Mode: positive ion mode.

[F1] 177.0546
91.055;12.8 "C7H7+ (C3H2O3 lost)"
93.070;33.4 "C7H9+ (C3O3 lost)"
95.050;5.7 "C6H7O+ (C4H2O2 lost)"
105.071;5.3 "C8H9+ (C2O3 lost)"
117.071;4.6
121.065;29.4 "C8H9O+ (C2O2 lost)"
131.050;6.5 "C9H7O+ (CH2O2 lost)"
131.086;4.0
149.060;100.0 "C9H9O2+ (CO lost)"
177.055;51.6 "precursor"
The ion is C10H9O3+. Eluted at 8 s.

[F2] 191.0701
79.055;5.7 "C6H7+"
95.050;6.3 "C6H7O+ (C5H4O2 lost)"
103.054;8.4 "C8H7+ (C3H4O3 lost)"
119.086;10.9 "C9H11+ (C2O3 lost)"
131.049;18.1 "C9H7O+ (C2H4O2 lost)"
132.057;5.1
135.081;7.5 "C9H11O+ (C2O2 lost)"
159.044;100.0 "C10H7O2+ (CH4O lost)"
163.075;6.3 "C10H11O2+ (CO lost)"
191.070;91.7 "precursor"
The ion is C11H11O3+. Eluted at 15 s.

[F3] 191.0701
79.055;6.6 "C6H7+"
91.055;6.1 "C7H7+"
95.050;6.7 "C6H7O+ (C5H4O2 lost)"
103.055;7.6 "C8H7+ (C3H4O3 lost)"
107.086;6.0 "C8H11+ (C3O3 lost)"
119.086;7.8 "C9H11+ (C2O3 lost)"
131.049;20.0 "C9H7O+ (C2H4O2 lost)"
159.044;100.0 "C10H7O2+ (CH4O lost)"
163.075;5.5 "C10H11O2+ (CO lost)"
191.070;86.6 "precursor"
The ion is C11H11O3+. Eluted at 3 s.

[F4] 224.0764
86.061;100.0
113.964;20.2
115.039;31.8 "C5H7O3+"
129.019;26.0 "C5H5O4+ (C2H9NO3 lost)"
141.959;23.1
155.975;24.6
157.013;16.9 "C6H5O5+ (CH9NO2 lost)"
189.039;22.5 "C7H9O6+ (H2O + NH3 lost)"
195.922;67.2
200.972;24.2
The ion is C7H14NO7+. Eluted at 42 s.

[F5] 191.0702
79.055;2.9 "C6H7+"
91.055;2.8 "C7H7+"
95.050;4.3 "C6H7O+ (C5H4O2 lost)"
103.055;5.0 "C8H7+ (C3H4O3 lost)"
119.086;7.4 "C9H11+ (C2O3 lost)"
131.049;18.9 "C9H7O+ (C2H4O2 lost)"
132.057;3.1
149.060;2.9 "C9H9O2+ (C2H2O lost)"
159.044;100.0 "C10H7O2+ (CH4O lost)"
191.070;83.4 "precursor"
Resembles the [M+H-H2O]+ spectrum of Sinapyl alcohol (COc1cc(C=CCO)cc(OC)c1O, m/z 193.0859); the precursor differs by -H2. Ion formula C11H11O3+. The scaffold is a hypothesis. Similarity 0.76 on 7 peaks. Eluted at 20 s.

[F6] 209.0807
93.070;14.7 "C7H9+"
121.065;26.9 "C8H9O+ (C3H4O3 lost)"
131.049;17.0 "C9H7O+ (C2H6O3 lost)"
135.044;13.7 "C8H7O2+ (C3H6O2 lost)"
149.060;97.6 "C9H9O2+ (C2H4O2 lost)"
159.044;17.0 "C10H7O2+ (CH6O2 lost)"
177.055;100.0 "C10H9O3+ (CH4O lost)"
191.070;23.0 "C11H11O3+ (H2O lost)"
195.065;37.2 "C10H11O4+ (CH2 lost)"
209.081;27.4 "precursor"
The ion is C11H13O4+. Eluted at 24 s.

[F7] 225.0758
123.044;25.8 "C7H7O2+"
137.060;20.9 "C8H9O2+ (C3H4O3 lost)"
147.044;30.1 "C9H7O2+ (C2H6O3 lost)"
149.060;11.7 "C9H9O2+ (C2H4O3 lost)"
151.039;19.8 "C8H7O3+ (C3H6O2 lost)"
165.055;43.3 "C9H9O3+ (C2H4O2 lost)"
175.039;43.4 "C10H7O3+ (CH6O2 lost)"
193.050;93.5 "C10H9O4+ (CH4O lost)"
211.060;100.0 "C10H11O5+ (CH2 lost)"
225.075;12.1 "precursor"
The ion is C11H13O5+. Eluted at 18 s.

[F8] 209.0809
93.070;7.2 "C7H9+"
121.065;23.5 "C8H9O+ (C3H4O3 lost)"
131.049;18.0 "C9H7O+ (C2H6O3 lost)"
135.044;18.4 "C8H7O2+ (C3H6O2 lost)"
149.060;85.4 "C9H9O2+ (C2H4O2 lost)"
159.044;12.2 "C10H7O2+ (CH6O2 lost)"
177.055;100.0 "C10H9O3+ (CH4O lost)"
191.070;12.5 "C11H11O3+ (H2O lost)"
195.065;51.3 "C10H11O4+ (CH2 lost)"
209.081;29.4 "precursor"
The ion is C11H13O4+. Eluted at 13 s.

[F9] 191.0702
79.055;3.2 "C6H7+"
91.055;2.8 "C7H7+"
95.050;4.5 "C6H7O+ (C5H4O2 lost)"
103.055;4.5 "C8H7+ (C3H4O3 lost)"
119.086;7.9 "C9H11+ (C2O3 lost)"
131.049;18.1 "C9H7O+ (C2H4O2 lost)"
132.057;3.2
149.060;2.8 "C9H9O2+ (C2H2O lost)"
159.044;100.0 "C10H7O2+ (CH4O lost)"
191.070;80.3 "precursor"
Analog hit: Sinapyl alcohol | COc1cc(C=CCO)cc(OC)c1O | [M+H-H2O]+ | delta -2.0157 | -H2. That gives C11H11O3+. Treat the relationship as a lead only. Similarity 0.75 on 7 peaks. Eluted at 37 s.

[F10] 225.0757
123.044;16.8 "C7H7O2+"
133.029;8.1 "C8H5O2+ (C3H8O3 lost)"
137.060;13.8 "C8H9O2+ (C3H4O3 lost)"
147.044;30.3 "C9H7O2+ (C2H6O3 lost)"
149.060;13.7 "C9H9O2+ (C2H4O3 lost)"
151.039;35.5 "C8H7O3+ (C3H6O2 lost)"
165.055;34.8 "C9H9O3+ (C2H4O2 lost)"
175.039;21.2 "C10H7O3+ (CH6O2 lost)"
193.050;88.0 "C10H9O4+ (CH4O lost)"
211.060;100.0 "C10H11O5+ (CH2 lost)"
The ion is C11H13O5+. Eluted at 13 s.

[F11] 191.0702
79.055;3.5 "C6H7+"
95.050;4.6 "C6H7O+ (C5H4O2 lost)"
103.055;4.4 "C8H7+ (C3H4O3 lost)"
119.086;7.6 "C9H11+ (C2O3 lost)"
131.049;18.2 "C9H7O+ (C2H4O2 lost)"
132.057;3.4
135.080;2.8 "C9H11O+ (C2O2 lost)"
149.060;2.9 "C9H9O2+ (C2H2O lost)"
159.044;100.0 "C10H7O2+ (CH4O lost)"
191.070;80.4 "precursor"
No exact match. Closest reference: Sinapyl alcohol, COc1cc(C=CCO)cc(OC)c1O ([M+H-H2O]+ 193.0859), shifted by -2.0157 (-H2). That gives C11H11O3+. The scaffold is a hypothesis. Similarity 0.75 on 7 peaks. Eluted at 31 s.

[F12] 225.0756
123.044;20.2 "C7H7O2+"
133.028;9.5 "C8H5O2+ (C3H8O3 lost)"
137.060;15.2 "C8H9O2+ (C3H4O3 lost)"
147.044;26.9 "C9H7O2+ (C2H6O3 lost)"
149.060;16.9 "C9H9O2+ (C2H4O3 lost)"
151.039;37.4 "C8H7O3+ (C3H6O2 lost)"
165.055;30.1 "C9H9O3+ (C2H4O2 lost)"
175.039;21.5 "C10H7O3+ (CH6O2 lost)"
193.050;91.0 "C10H9O4+ (CH4O lost)"
211.060;100.0 "C10H11O5+ (CH2 lost)"
The ion is C11H13O5+. Eluted at 8 s.

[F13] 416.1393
85.029;24.1 "C4H5O2+"
87.008;18.3 "C3H3O3+"
87.045;5.1 "C4H7O2+"
97.029;57.7 "C5H5O2+"
105.019;17.5 "C3H5O4+"
115.039;100.0 "C5H7O3+"
127.039;3.3
149.060;3.7
201.039;57.1 "C8H9O6+"
219.050;50.3 "C8H11O7+"
Likely formula C14H22O13 ([M+NH4]+, ion C14H26NO13+). Likely class: Organooxygen compounds. Eluted at 40 s.

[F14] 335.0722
81.034;14.8 "C5H5O+"
98.985;100.0 "H4O4P+"
109.029;19.8 "C6H5O2+"
127.039;6.3 "C6H7O3+"
163.060;8.7 "C6H11O5+"
173.021;27.4 "C3H10O6P+"
173.042;10.2
261.037;30.2 "C6H14O9P+ (C3H6O2 lost)"
289.090;5.6
317.085;5.7
Likely formula C9H19O11P ([M+H]+, ion C9H20O11P+). Eluted at 40 s.
Possible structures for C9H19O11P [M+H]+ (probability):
- Glycerylphosphoinositol, O=P(O)(OCC(O)CO)OC1C(O)C(O)C(O)C(O)C1O (0.39)
- O=P(O)(OCC(O)CO)OC1OC(CO)C(O)C(O)C1O (0.04)
- O=P(O)(OC(CO)CO)OC1C(O)C(O)C(O)C(O)C1O (in silico) (0.03)
- none of these (0.54)

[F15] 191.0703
79.055;3.5
91.055;2.9
95.050;4.4 "C6H7O+ (C5H4O2 lost)"
103.055;5.0 "C8H7+ (C3H4O3 lost)"
119.086;7.7 "C9H11+ (C2O3 lost)"
131.049;18.7 "C9H7O+ (C2H4O2 lost)"
132.057;3.0
149.060;3.0
159.044;100.0 "C10H7O2+ (CH4O lost)"
191.070;82.0 "precursor"
The ion is C11H11O3+. Eluted at 43 s.

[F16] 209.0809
93.070;15.3 "C7H9+"
121.065;25.7 "C8H9O+ (C3H4O3 lost)"
131.049;14.5 "C9H7O+ (C2H6O3 lost)"
135.044;12.1 "C8H7O2+ (C3H6O2 lost)"
149.060;100.0 "C9H9O2+ (C2H4O2 lost)"
159.044;16.7 "C10H7O2+ (CH6O2 lost)"
177.055;98.1 "C10H9O3+ (CH4O lost)"
191.070;23.9 "C11H11O3+ (H2O lost)"
195.065;37.8 "C10H11O4+ (CH2 lost)"
209.081;28.1 "precursor"
The ion is C11H13O4+. Eluted at 29 s.

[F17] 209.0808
93.070;7.2 "C7H9+"
121.065;24.4 "C8H9O+ (C3H4O3 lost)"
131.049;21.8 "C9H7O+ (C2H6O3 lost)"
135.044;17.9 "C8H7O2+ (C3H6O2 lost)"
149.060;79.7 "C9H9O2+ (C2H4O2 lost)"
159.044;11.6 "C10H7O2+ (CH6O2 lost)"
177.055;100.0 "C10H9O3+ (CH4O lost)"
191.070;14.4 "C11H11O3+ (H2O lost)"
195.065;50.6 "C10H11O4+ (CH2 lost)"
209.081;29.7 "precursor"
The ion is C11H13O4+. Eluted at 7 s.

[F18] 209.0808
93.070;7.6 "C7H9+"
121.065;26.0 "C8H9O+ (C3H4O3 lost)"
131.049;19.8 "C9H7O+ (C2H6O3 lost)"
135.044;17.9 "C8H7O2+ (C3H6O2 lost)"
149.060;81.5 "C9H9O2+ (C2H4O2 lost)"
159.044;13.3 "C10H7O2+ (CH6O2 lost)"
177.055;100.0 "C10H9O3+ (CH4O lost)"
191.070;12.3 "C11H11O3+ (H2O lost)"
195.065;49.4 "C10H11O4+ (CH2 lost)"
209.081;27.0 "precursor"
The ion is C11H13O4+. Eluted at 2 s.

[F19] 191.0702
79.055;6.3 "C6H7+"
91.055;5.1 "C7H7+"
103.055;7.3 "C8H7+ (C3H4O3 lost)"
119.086;8.7 "C9H11+ (C2O3 lost)"
131.050;17.5 "C9H7O+ (C2H4O2 lost)"
135.081;7.0 "C9H11O+ (C2O2 lost)"
159.044;100.0 "C10H7O2+ (CH4O lost)"
163.039;5.9 "C9H7O3+ (C2H4 lost)"
163.075;5.6 "C10H11O2+ (CO lost)"
191.070;76.4 "precursor"
The ion is C11H11O3+. Eluted at 8 s.

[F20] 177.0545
91.055;11.5 "C7H7+ (C3H2O3 lost)"
93.070;32.2 "C7H9+ (C3O3 lost)"
95.050;4.9 "C6H7O+ (C4H2O2 lost)"
105.070;3.5
107.049;4.3 "C7H7O+ (C3H2O2 lost)"
117.070;4.8
121.065;27.0 "C8H9O+ (C2O2 lost)"
131.050;5.9 "C9H7O+ (CH2O2 lost)"
149.060;100.0 "C9H9O2+ (CO lost)"
177.054;41.4 "precursor"
The ion is C10H9O3+. Likely class: Benzofurans. Eluted at 3 s.

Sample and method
Organism: Stachytarpheta cayennensis
Instrument: Q Exactive
Sample metadata: extract: methanol-water (4:1); method: C18 reverse phase, positive mode, Q Exactive; latitude and longitude as deposited: 21.62 N, 158.02 W; material: plant
Project: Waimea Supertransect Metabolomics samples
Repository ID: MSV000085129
